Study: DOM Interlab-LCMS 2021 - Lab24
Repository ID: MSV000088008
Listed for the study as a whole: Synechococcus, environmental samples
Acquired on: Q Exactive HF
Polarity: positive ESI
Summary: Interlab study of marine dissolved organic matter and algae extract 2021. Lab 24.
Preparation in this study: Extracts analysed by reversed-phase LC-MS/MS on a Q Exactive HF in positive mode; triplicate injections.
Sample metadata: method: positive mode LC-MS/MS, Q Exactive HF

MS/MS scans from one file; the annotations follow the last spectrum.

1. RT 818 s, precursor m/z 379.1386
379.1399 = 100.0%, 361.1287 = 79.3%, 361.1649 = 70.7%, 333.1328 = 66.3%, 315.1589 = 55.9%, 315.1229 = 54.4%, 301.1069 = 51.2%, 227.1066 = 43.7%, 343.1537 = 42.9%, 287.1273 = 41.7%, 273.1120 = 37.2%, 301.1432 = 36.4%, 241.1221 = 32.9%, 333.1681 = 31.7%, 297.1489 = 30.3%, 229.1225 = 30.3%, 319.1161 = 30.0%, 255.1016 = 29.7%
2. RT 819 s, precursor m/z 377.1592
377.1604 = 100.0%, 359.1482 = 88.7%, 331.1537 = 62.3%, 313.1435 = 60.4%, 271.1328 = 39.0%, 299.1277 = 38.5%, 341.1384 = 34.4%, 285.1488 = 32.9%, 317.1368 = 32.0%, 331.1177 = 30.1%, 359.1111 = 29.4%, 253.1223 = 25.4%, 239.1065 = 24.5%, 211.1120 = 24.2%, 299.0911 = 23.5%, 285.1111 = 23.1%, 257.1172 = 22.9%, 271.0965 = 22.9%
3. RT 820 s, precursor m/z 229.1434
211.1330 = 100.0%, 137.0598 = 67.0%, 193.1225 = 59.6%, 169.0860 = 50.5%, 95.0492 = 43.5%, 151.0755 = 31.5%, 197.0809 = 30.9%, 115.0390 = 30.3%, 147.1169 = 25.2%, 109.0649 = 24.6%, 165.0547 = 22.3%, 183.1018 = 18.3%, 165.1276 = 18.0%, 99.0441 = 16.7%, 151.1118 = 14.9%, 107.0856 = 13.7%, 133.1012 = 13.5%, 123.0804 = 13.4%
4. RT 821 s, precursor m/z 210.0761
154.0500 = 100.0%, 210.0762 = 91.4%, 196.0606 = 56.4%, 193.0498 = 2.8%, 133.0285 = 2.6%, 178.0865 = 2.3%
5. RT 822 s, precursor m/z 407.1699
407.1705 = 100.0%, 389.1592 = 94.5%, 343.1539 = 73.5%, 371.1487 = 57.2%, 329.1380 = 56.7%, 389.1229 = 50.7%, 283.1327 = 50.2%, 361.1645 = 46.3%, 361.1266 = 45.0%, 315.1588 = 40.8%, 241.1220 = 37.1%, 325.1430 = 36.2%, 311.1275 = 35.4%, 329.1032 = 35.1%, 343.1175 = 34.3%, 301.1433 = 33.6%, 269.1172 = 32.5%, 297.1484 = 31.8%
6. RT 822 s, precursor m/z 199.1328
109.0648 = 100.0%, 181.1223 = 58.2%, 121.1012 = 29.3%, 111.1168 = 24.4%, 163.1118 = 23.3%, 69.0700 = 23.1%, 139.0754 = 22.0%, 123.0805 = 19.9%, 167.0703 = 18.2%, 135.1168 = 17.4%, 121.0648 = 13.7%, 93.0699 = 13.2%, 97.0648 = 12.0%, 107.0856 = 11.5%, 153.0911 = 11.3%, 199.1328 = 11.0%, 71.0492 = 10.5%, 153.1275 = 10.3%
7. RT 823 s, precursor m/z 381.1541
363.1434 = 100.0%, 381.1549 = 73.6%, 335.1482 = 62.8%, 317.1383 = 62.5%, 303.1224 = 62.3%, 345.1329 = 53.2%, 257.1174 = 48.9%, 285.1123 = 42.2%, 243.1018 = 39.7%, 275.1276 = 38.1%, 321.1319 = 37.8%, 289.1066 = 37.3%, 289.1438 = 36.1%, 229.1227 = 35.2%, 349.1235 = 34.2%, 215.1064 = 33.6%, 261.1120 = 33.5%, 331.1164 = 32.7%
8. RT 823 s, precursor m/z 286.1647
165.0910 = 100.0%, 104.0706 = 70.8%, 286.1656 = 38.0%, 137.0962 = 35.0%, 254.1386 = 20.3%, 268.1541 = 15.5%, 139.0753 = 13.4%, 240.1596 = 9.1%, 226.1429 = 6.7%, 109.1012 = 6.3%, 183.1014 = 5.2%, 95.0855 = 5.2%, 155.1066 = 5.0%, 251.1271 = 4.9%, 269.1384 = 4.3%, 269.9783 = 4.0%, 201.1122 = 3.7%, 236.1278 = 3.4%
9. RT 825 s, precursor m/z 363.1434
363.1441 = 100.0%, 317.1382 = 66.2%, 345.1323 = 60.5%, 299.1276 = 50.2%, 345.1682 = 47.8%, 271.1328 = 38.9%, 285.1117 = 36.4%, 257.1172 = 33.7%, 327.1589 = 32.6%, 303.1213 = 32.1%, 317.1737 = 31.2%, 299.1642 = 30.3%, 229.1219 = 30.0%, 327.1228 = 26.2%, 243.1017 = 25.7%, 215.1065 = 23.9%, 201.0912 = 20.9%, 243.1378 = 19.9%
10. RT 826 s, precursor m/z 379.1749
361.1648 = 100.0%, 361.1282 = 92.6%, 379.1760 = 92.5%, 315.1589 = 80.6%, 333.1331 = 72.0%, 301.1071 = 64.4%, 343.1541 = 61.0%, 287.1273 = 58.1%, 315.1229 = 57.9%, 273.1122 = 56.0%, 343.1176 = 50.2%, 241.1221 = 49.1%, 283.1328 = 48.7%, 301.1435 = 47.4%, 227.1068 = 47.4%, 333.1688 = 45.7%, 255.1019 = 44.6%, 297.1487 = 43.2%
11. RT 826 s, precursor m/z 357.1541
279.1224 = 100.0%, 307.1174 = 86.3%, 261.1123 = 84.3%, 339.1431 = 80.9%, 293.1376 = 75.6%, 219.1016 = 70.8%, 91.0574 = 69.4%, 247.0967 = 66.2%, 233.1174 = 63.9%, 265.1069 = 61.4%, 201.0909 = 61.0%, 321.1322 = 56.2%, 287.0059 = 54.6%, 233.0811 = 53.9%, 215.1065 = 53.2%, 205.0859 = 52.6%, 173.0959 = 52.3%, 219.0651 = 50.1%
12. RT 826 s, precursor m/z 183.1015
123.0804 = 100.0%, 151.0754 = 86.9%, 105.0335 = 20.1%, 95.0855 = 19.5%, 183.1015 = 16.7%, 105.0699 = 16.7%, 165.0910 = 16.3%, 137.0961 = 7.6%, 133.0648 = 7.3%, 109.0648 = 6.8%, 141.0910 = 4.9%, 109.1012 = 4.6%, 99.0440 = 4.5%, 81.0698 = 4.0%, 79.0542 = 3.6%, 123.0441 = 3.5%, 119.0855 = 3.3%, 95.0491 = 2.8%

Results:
1 (379.1386): Composition C19H23O8+; not identified further.
Peak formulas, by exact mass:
- 227.1066 C15H15O2+
- 229.1225 C15H17O2+
- 241.1221 C16H17O2+
- 255.1016 C16H15O3+
- 273.1120 C16H17O4+
- 287.1273 C17H19O4+ loss of C2H4O4
- 301.1069 C17H17O5+ loss of C2H6O3
- 301.1432 C18H21O4+ loss of CH2O4
- 315.1229 C18H19O5+ loss of CH2O2 + H2O
- 333.1328 C18H21O6+ loss of CH2O2
- 361.1287 C19H21O7+ loss of H2O
- 379.1399 C19H23O8+ (precursor)
2 (377.1592): Ion C20H25O7+, likely [M+H]+ of C20H24O7; structure open.
Peak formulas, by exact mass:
- 211.1120 C15H15O+
- 239.1065 C16H15O2+
- 253.1223 C17H17O2+
- 257.1172 C16H17O3+
- 271.0965 C16H15O4+
- 271.1328 C17H19O3+
- 285.1488 C18H21O3+ loss of C2H4O4
- 299.0911 C17H15O5+ loss of C3H10O2
- 299.1277 C18H19O4+ loss of C2H6O3
- 313.1435 C19H21O4+ loss of CH2O2 + H2O
- 331.1177 C18H19O6+ loss of C2H6O
- 331.1537 C19H23O5+ loss of CH2O2
- 341.1384 C20H21O5+ loss of 2 H2O
- 359.1482 C20H23O6+ loss of H2O
- 377.1604 C20H25O7+ (precursor)
3 (229.1434): Ion C12H21O4+, likely [M+H]+ of C12H20O4; structure open.
Peak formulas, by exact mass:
- 95.0492 C6H7O+
- 99.0441 C5H7O2+
- 107.0856 C8H11+
- 109.0649 C7H9O+
- 115.0390 C5H7O3+
- 123.0804 C8H11O+
- 133.1012 C10H13+ loss of C2H8O4
- 147.1169 C11H15+ loss of CH6O4
- 151.0755 C9H11O2+ loss of C3H10O2
- 151.1118 C10H15O+ loss of C2H6O3
- 165.1276 C11H17O+ loss of CH2O2 + H2O
- 169.0860 C9H13O3+ loss of C3H8O
- 183.1018 C10H15O3+ loss of C2H6O
- 193.1225 C12H17O2+ loss of 2 H2O
- 211.1330 C12H19O3+ loss of H2O
4 (210.0761): Composition C10H12NO4+; not identified further.
Peak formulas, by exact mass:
- 154.0500 C7H8NO3+ loss of C3H4O
- 196.0606 C9H10NO4+ loss of CH2
- 210.0762 C10H12NO4+ (precursor)
5 (407.1699): Ion C21H27O8+, likely [M+H]+ of C21H26O8; structure open.
Peak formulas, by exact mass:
- 241.1220 C16H17O2+
- 269.1172 C17H17O3+
- 283.1327 C18H19O3+
- 297.1484 C19H21O3+
- 301.1433 C18H21O4+
- 311.1275 C19H19O4+ loss of C2H8O4
- 315.1588 C19H23O4+ loss of C2H4O4
- 325.1430 C20H21O4+ loss of CH6O4
- 329.1380 C19H21O5+ loss of C2H6O3
- 343.1175 C19H19O6+ loss of C2H8O2
- 343.1539 C20H23O5+ loss of CH2O2 + H2O
- 361.1645 C20H25O6+ loss of CH2O2
- 371.1487 C21H23O6+ loss of 2 H2O
- 389.1592 C21H25O7+ loss of H2O
- 407.1705 C21H27O8+ (precursor)
6 (199.1328): Composition C11H19O3+; not identified further.
Peak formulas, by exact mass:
- 69.0700 C5H9+
- 71.0492 C4H7O+
- 93.0699 C7H9+
- 97.0648 C6H9O+
- 107.0856 C8H11+ loss of C3H8O3
- 109.0648 C7H9O+ loss of C4H10O2
- 111.1168 C8H15+ loss of C3H4O3
- 121.0648 C8H9O+ loss of C3H10O2
- 121.1012 C9H13+ loss of C2H6O3
- 123.0805 C8H11O+ loss of C3H8O2
- 135.1168 C10H15+ loss of CH2O2 + H2O
- 139.0754 C8H11O2+ loss of C3H8O
- 153.0911 C9H13O2+ loss of C2H6O
- 153.1275 C10H17O+ loss of CH2O2
- 163.1118 C11H15O+ loss of 2 H2O
- 181.1223 C11H17O2+ loss of H2O
- 199.1328 C11H19O3+ (precursor)
7 (381.1541): Ion C19H25O8+, likely [M+H]+ of C19H24O8; structure open.
Peak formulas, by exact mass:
- 215.1064 C14H15O2+
- 229.1227 C15H17O2+
- 243.1018 C15H15O3+
- 257.1174 C16H17O3+
- 261.1120 C15H17O4+
- 275.1276 C16H19O4+
- 285.1123 C17H17O4+ loss of C2H8O4
- 289.1066 C16H17O5+ loss of C3H8O3
- 289.1438 C17H21O4+ loss of C2H4O4
- 303.1224 C17H19O5+ loss of C2H6O3
- 317.1383 C18H21O5+ loss of CH2O2 + H2O
- 335.1482 C18H23O6+ loss of CH2O2
- 345.1329 C19H21O6+ loss of 2 H2O
- 363.1434 C19H23O7+ loss of H2O
- 381.1549 C19H25O8+ (precursor)
8 (286.1647): Composition C14H24NO5+; not identified further.
Peak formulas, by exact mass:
- 95.0855 C7H11+
- 104.0706 C4H10NO2+
- 109.1012 C8H13+
- 137.0962 C9H13O+
- 139.0753 C8H11O2+
- 155.1066 C9H15O2+
- 165.0910 C10H13O2+
- 183.1014 C10H15O3+
- 226.1429 C12H20NO3+ loss of C2H4O2
- 240.1596 C13H22NO3+ loss of CH2O2
- 251.1271 C14H19O4+ loss of H2O + NH3
- 254.1386 C13H20NO4+ loss of CH4O
- 268.1541 C14H22NO4+ loss of H2O
- 269.1384 C14H21O5+ loss of NH3
- 286.1656 C14H24NO5+ (precursor)
9 (363.1434): Ion C19H23O7+, likely [M+H]+ of C19H22O7; structure open.
Possible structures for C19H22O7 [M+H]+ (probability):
- Nagilactone C, CC(C)c1oc(=O)cc2c1C(O)C1OC(=O)C3(C)C(O)C4OC4C2(C)C13 0.13
- none of these 0.87
Peak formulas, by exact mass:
- 201.0912 C13H13O2+
- 215.1065 C14H15O2+
- 229.1219 C15H17O2+
- 243.1017 C15H15O3+
- 243.1378 C16H19O2+
- 257.1172 C16H17O3+
- 271.1328 C17H19O3+ loss of C2H4O4
- 285.1117 C17H17O4+ loss of C2H6O3
- 299.1276 C18H19O4+ loss of CH2O2 + H2O
- 317.1382 C18H21O5+ loss of CH2O2
- 327.1228 C19H19O5+ loss of 2 H2O
- 363.1441 C19H23O7+ (precursor)
10 (379.1749): Ion C20H27O7+, likely [M+H]+ of C20H26O7; structure open.
Peak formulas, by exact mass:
- 227.1068 C15H15O2+
- 241.1221 C16H17O2+
- 273.1122 C16H17O4+
- 283.1328 C18H19O3+ loss of C2H8O4
- 287.1273 C17H19O4+ loss of C3H8O3
- 297.1487 C19H21O3+ loss of CH6O4
- 301.1071 C17H17O5+ loss of C3H10O2
- 301.1435 C18H21O4+ loss of C2H6O3
- 315.1229 C18H19O5+ loss of C2H8O2
- 315.1589 C19H23O4+ loss of CH2O2 + H2O
- 333.1331 C18H21O6+ loss of C2H6O
- 343.1541 C20H23O5+ loss of 2 H2O
- 361.1648 C20H25O6+ loss of H2O
- 379.1760 C20H27O7+ (precursor)
11 (357.1541): Ion C17H25O8+, likely [M+H]+ of C17H24O8; structure open.
Peak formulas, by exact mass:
- 173.0959 C12H13O+
- 205.0859 C12H13O3+
- 215.1065 C14H15O2+
- 219.1016 C13H15O3+
- 233.1174 C14H17O3+
- 247.0967 C14H15O4+
- 261.1123 C15H17O4+ loss of C2H8O4
- 265.1069 C14H17O5+ loss of C3H8O3
- 279.1224 C15H19O5+ loss of C2H6O3
- 293.1376 C16H21O5+ loss of CH2O2 + H2O
- 307.1174 C16H19O6+ loss of CH6O2
- 339.1431 C17H23O7+ loss of H2O
12 (183.1015): Level 3: related to the [M+H-H2O]+ ion of Vanylglycol, COc1cc(C(O)CO)ccc1O, with +CH4 (+16.0313 Da). (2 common, 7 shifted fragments) Ion formula C10H15O3+. The link is tentative.
Peak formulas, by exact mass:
- 79.0542 C6H7+
- 95.0491 C6H7O+ loss of C4H8O2
- 95.0855 C7H11+ loss of C3H4O3
- 109.0648 C7H9O+ loss of C3H6O2
- 123.0804 C8H11O+ loss of C2H4O2
- 137.0961 C9H13O+ loss of CH2O2
- 141.0910 C8H13O2+ loss of C2H2O
- 151.0754 C9H11O2+ loss of CH4O
- 165.0910 C10H13O2+ loss of H2O
- 183.1015 C10H15O3+ (precursor)
